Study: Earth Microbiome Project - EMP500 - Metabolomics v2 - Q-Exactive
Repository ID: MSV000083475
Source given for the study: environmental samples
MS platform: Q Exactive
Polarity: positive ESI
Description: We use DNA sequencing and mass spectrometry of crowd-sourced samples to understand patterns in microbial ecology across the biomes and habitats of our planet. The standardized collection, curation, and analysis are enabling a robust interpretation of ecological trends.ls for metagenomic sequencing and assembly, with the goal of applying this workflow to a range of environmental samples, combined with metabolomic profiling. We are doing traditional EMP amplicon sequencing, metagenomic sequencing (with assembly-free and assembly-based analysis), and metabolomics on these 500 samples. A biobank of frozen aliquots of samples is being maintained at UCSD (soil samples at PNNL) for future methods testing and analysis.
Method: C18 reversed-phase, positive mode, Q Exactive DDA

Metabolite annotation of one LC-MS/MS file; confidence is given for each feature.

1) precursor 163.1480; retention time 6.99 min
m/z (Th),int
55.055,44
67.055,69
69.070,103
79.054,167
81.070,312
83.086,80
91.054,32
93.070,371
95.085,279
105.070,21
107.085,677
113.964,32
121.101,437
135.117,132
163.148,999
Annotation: Ion formula C12H19+; adduct and structure open. May be an in-source fragment.
Peak formulas, by exact mass: m/z 163.148 C12H19+ (precursor); m/z 135.117 C10H15+ (loss of C2H4); m/z 121.101 C9H13+ (loss of C3H6); m/z 107.085 C8H11+ (loss of C4H8); m/z 95.085 C7H11+ (loss of C5H8); m/z 93.070 C7H9+ (loss of C5H10); m/z 91.054 C7H7+ (loss of C5H12); m/z 83.086 C6H11+ (loss of C6H8); m/z 81.070 C6H9+ (loss of C6H10); m/z 79.054 C6H7+ (loss of C6H12); m/z 69.070 C5H9+ (loss of C7H10); m/z 67.055 C5H7+ (loss of C7H12); m/z 55.055 C4H7+ (loss of C8H12)

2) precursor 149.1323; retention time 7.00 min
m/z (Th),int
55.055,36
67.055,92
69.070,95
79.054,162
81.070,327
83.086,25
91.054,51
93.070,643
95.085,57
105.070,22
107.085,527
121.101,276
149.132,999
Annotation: Ion formula C11H17+; adduct and structure open. May be an in-source fragment.
Peak formulas, by exact mass: m/z 149.132 C11H17+ (precursor); m/z 121.101 C9H13+ (loss of C2H4); m/z 107.085 C8H11+ (loss of C3H6); m/z 95.085 C7H11+ (loss of C4H6); m/z 93.070 C7H9+ (loss of C4H8); m/z 91.054 C7H7+ (loss of C4H10); m/z 81.070 C6H9+ (loss of C5H8); m/z 79.054 C6H7+ (loss of C5H10); m/z 69.070 C5H9+ (loss of C6H8); m/z 67.055 C5H7+ (loss of C6H10); m/z 55.055 C4H7+ (loss of C7H10)

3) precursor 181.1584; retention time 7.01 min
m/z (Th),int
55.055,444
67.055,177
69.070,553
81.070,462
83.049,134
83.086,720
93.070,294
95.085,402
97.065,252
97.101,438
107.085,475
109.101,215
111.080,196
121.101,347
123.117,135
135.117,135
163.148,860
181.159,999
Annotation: Ion formula C12H21O+; adduct and structure open.
Peak formulas, by exact mass: m/z 181.159 C12H21O+ (precursor); m/z 163.148 C12H19+ (loss of H2O); m/z 135.117 C10H15+ (loss of C2H6O); m/z 123.117 C9H15+ (loss of C3H6O); m/z 121.101 C9H13+ (loss of C3H8O); m/z 111.080 C7H11O+ (loss of C5H10); m/z 109.101 C8H13+ (loss of C4H8O); m/z 107.085 C8H11+ (loss of C4H10O); m/z 97.101 C7H13+ (loss of C5H8O); m/z 97.065 C6H9O+ (loss of C6H12); m/z 95.085 C7H11+ (loss of C5H10O); m/z 93.070 C7H9+ (loss of C5H12O); m/z 83.086 C6H11+ (loss of C6H10O); m/z 83.049 C5H7O+ (loss of C7H14); m/z 81.070 C6H9+ (loss of C6H12O); m/z 69.070 C5H9+ (loss of C7H12O); m/z 67.055 C5H7+ (loss of C7H14O); m/z 55.055 C4H7+ (loss of C8H14O)

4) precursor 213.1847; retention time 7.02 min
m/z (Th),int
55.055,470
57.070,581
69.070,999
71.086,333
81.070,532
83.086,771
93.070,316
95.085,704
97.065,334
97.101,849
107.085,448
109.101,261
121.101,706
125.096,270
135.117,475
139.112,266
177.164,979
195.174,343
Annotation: Ion formula C13H25O2+; adduct and structure open.
Peak formulas, by exact mass: m/z 195.174 C13H23O+ (loss of H2O); m/z 177.164 C13H21+ (loss of 2 H2O); m/z 139.112 C9H15O+ (loss of C4H10O); m/z 135.117 C10H15+ (loss of C3H10O2); m/z 125.096 C8H13O+ (loss of C5H12O); m/z 109.101 C8H13+ (loss of C5H12O2); m/z 107.085 C8H11+ (loss of C5H14O2); m/z 97.101 C7H13+ (loss of C6H12O2); m/z 97.065 C6H9O+ (loss of C7H16O); m/z 95.085 C7H11+ (loss of C6H14O2); m/z 93.070 C7H9+ (loss of C6H16O2); m/z 83.086 C6H11+ (loss of C7H14O2); m/z 81.070 C6H9+ (loss of C7H16O2); m/z 71.086 C5H11+ (loss of C8H14O2); m/z 69.070 C5H9+ (loss of C8H16O2); m/z 57.070 C4H9+ (loss of C9H16O2); m/z 55.055 C4H7+ (loss of C9H18O2)
Chance of each structure: 13-Hydroxytridecanoic acid, O=C(O)CCCCCCCCCCCCO as [M+H-H2O]+ 0.04; delta-Tridecalactone, CCCCCCCCC1CCCC(=O)O1 as [M+H]+ 0.04; 8-hydroxytridecanoic acid, CCCCCC(O)CCCCCCC(=O)O as [M+H-H2O]+ 0.03; other 0.89

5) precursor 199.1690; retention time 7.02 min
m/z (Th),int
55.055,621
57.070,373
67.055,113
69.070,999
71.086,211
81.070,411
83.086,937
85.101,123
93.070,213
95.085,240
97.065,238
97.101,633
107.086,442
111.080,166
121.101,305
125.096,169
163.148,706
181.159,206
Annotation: Ion formula C12H23O2+; adduct and structure open.
Peak formulas, by exact mass: m/z 181.159 C12H21O+ (loss of H2O); m/z 163.148 C12H19+ (loss of 2 H2O); m/z 125.096 C8H13O+ (loss of C4H10O); m/z 121.101 C9H13+ (loss of C3H10O2); m/z 111.080 C7H11O+ (loss of C5H12O); m/z 107.086 C8H11+ (loss of C4H12O2); m/z 97.101 C7H13+ (loss of C5H10O2); m/z 97.065 C6H9O+ (loss of C6H14O); m/z 95.085 C7H11+ (loss of C5H12O2); m/z 93.070 C7H9+ (loss of C5H14O2); m/z 85.101 C6H13+ (loss of C6H10O2); m/z 83.086 C6H11+ (loss of C6H12O2); m/z 81.070 C6H9+ (loss of C6H14O2); m/z 71.086 C5H11+ (loss of C7H12O2); m/z 69.070 C5H9+ (loss of C7H14O2); m/z 67.055 C5H7+ (loss of C7H16O2); m/z 57.070 C4H9+ (loss of C8H14O2); m/z 55.055 C4H7+ (loss of C8H16O2)
Chance of each structure: 5-Dodecanolide, CCCCCCCC1CCCC(=O)O1 as [M+H]+ 0.30; 3-hydroxylauric acid, CCCCCCCCCC(O)CC(=O)O as [M+H-H2O]+ 0.03; other 0.67

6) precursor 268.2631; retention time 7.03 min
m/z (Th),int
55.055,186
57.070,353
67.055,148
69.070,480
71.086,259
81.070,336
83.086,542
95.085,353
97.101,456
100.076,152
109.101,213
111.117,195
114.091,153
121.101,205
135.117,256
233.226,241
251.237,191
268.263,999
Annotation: Level 3: related to FA 18:1 amide, with -CH2 (-14.0157 Da). That gives C17H33NO ([M+H]+). Reads as one CH2 fewer (demethylated form or lower homolog).
Peak formulas, by exact mass: m/z 268.263 C17H34NO+ (precursor); m/z 251.237 C17H31O+ (loss of NH3); m/z 233.226 C17H29+ (loss of H2O + NH3); m/z 135.117 C10H15+ (loss of C7H19NO); m/z 121.101 C9H13+ (loss of C8H21NO); m/z 114.091 C6H12NO+ (loss of C11H22); m/z 111.117 C8H15+ (loss of C9H19NO); m/z 109.101 C8H13+ (loss of C9H21NO); m/z 100.076 C5H10NO+ (loss of C12H24); m/z 97.101 C7H13+ (loss of C10H21NO); m/z 95.085 C7H11+ (loss of C10H23NO); m/z 83.086 C6H11+ (loss of C11H23NO); m/z 81.070 C6H9+ (loss of C11H25NO); m/z 71.086 C5H11+ (loss of C12H23NO); m/z 69.070 C5H9+ (loss of C12H25NO); m/z 67.055 C5H7+; m/z 57.070 C4H9+; m/z 55.055 C4H7+

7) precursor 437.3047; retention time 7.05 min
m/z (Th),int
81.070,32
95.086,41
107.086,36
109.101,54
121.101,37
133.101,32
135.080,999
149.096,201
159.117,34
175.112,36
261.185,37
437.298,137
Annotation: Ion formula C29H41O3+; adduct and structure open.
Peak formulas, by exact mass: m/z 149.096 C10H13O+; m/z 135.080 C9H11O+; m/z 109.101 C8H13+; m/z 95.086 C7H11+

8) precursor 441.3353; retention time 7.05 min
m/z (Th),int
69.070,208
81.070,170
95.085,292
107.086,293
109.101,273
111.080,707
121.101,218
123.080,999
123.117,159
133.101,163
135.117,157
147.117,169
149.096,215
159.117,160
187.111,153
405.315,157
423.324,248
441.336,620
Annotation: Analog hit: Trametenolic acid | CC(C)=CCCC(C(=O)O)C1CCC2(C)C3=C(CCC12C)C1(C)CCC(O)C(C)(C)C1CC3 | [M+H-H2O]+ | delta +1.9793 | +O -CH2. That gives C29H45O3+. The scaffold is a hypothesis.
Peak formulas, by exact mass: m/z 441.336 C29H45O3+ (precursor); m/z 187.111 C13H15O+; m/z 159.117 C12H15+; m/z 149.096 C10H13O+; m/z 147.117 C11H15+; m/z 135.117 C10H15+; m/z 133.101 C10H13+; m/z 123.117 C9H15+; m/z 123.080 C8H11O+; m/z 121.101 C9H13+; m/z 111.080 C7H11O+; m/z 109.101 C8H13+; m/z 107.086 C8H11+; m/z 95.085 C7H11+; m/z 81.070 C6H9+; m/z 69.070 C5H9+

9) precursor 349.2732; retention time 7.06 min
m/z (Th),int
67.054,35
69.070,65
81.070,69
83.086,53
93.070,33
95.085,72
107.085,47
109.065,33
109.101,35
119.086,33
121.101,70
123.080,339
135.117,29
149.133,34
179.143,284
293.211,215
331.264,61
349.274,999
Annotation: Ion C22H37O3+, likely [M+H]+ of C22H36O3; structure open.
Peak formulas, by exact mass: m/z 349.274 C22H37O3+ (precursor); m/z 331.264 C22H35O2+ (loss of H2O); m/z 293.211 C18H29O3+ (loss of C4H8); m/z 179.143 C12H19O+ (loss of C10H18O2); m/z 149.133 C11H17+; m/z 135.117 C10H15+; m/z 123.080 C8H11O+; m/z 121.101 C9H13+; m/z 119.086 C9H11+; m/z 109.101 C8H13+; m/z 109.065 C7H9O+; m/z 107.085 C8H11+; m/z 95.085 C7H11+; m/z 93.070 C7H9+; m/z 83.086 C6H11+; m/z 81.070 C6H9+; m/z 69.070 C5H9+; m/z 67.054 C5H7+
Chance of each structure for C22H36O3 [M+H]+: 12,15-Epoxy-13,14-dimethyleicosa-10,12,14-trienoic acid, CCCCCc1oc(C=CCCCCCCCCC(=O)O)c(C)c1C 0.38; other 0.62

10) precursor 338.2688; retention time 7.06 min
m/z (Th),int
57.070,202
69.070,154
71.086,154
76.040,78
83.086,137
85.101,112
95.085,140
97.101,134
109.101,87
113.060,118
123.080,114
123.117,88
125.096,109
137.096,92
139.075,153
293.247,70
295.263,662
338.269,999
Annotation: Ion C20H36NO3+, likely [M+H]+ of C20H35NO3; structure open.
Peak formulas, by exact mass: m/z 338.269 C20H36NO3+ (precursor); m/z 295.263 C19H35O2+ (loss of HNCO); m/z 293.247 C19H33O2+ (loss of CH3NO); m/z 139.075 C8H11O2+ (loss of C12H25NO); m/z 137.096 C9H13O+; m/z 125.096 C8H13O+; m/z 123.117 C9H15+; m/z 123.080 C8H11O+; m/z 113.060 C6H9O2+; m/z 109.101 C8H13+; m/z 97.101 C7H13+; m/z 95.085 C7H11+; m/z 85.101 C6H13+; m/z 83.086 C6H11+; m/z 76.040 C2H6NO2+; m/z 71.086 C5H11+; m/z 69.070 C5H9+; m/z 57.070 C4H9+

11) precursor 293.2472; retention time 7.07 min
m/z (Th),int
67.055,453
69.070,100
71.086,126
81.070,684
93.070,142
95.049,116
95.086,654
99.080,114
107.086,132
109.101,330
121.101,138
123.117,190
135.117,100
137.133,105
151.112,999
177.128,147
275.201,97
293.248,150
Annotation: Ion formula C19H33O2+; adduct and structure open.
Peak formulas, by exact mass: m/z 293.248 C19H33O2+ (precursor); m/z 177.128 C12H17O+ (loss of C7H16O); m/z 151.112 C10H15O+ (loss of C9H18O); m/z 137.133 C10H17+ (loss of C9H16O2); m/z 135.117 C10H15+ (loss of C9H18O2); m/z 123.117 C9H15+ (loss of C10H18O2); m/z 121.101 C9H13+ (loss of C10H20O2); m/z 109.101 C8H13+ (loss of C11H20O2); m/z 107.086 C8H11+ (loss of C11H22O2); m/z 99.080 C6H11O+ (loss of C13H22O); m/z 95.086 C7H11+ (loss of C12H22O2); m/z 95.049 C6H7O+ (loss of C13H26O); m/z 93.070 C7H9+; m/z 81.070 C6H9+; m/z 71.086 C5H11+; m/z 69.070 C5H9+; m/z 67.055 C5H7+

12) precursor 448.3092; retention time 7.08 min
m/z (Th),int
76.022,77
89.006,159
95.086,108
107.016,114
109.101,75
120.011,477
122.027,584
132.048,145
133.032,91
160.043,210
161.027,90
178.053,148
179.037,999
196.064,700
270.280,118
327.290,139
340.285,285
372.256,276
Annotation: Ion C23H46NO5S+; neutral C23H45NO5S, RDBE 2; structure open.
Peak formulas, by exact mass: m/z 372.256 C20H38NO3S+ (loss of C3H8O2); m/z 340.285 C20H38NO3+ (loss of C3H8O2S); m/z 327.290 C20H39O3+ (loss of C3H7NO2S); m/z 270.280 C17H36NO+ (loss of C6H10O4S); m/z 196.064 C6H14NO4S+; m/z 179.037 C6H11O4S+; m/z 178.053 C6H12NO3S+; m/z 161.027 C6H9O3S+; m/z 160.043 C6H10NO2S+; m/z 133.032 C5H9O2S+; m/z 132.048 C5H10NOS+; m/z 122.027 C3H8NO2S+; m/z 120.011 C3H6NO2S+; m/z 109.101 C8H13+; m/z 107.016 C3H7O2S+; m/z 95.086 C7H11+; m/z 89.006 C3H5OS+; m/z 76.022 C2H6NS+
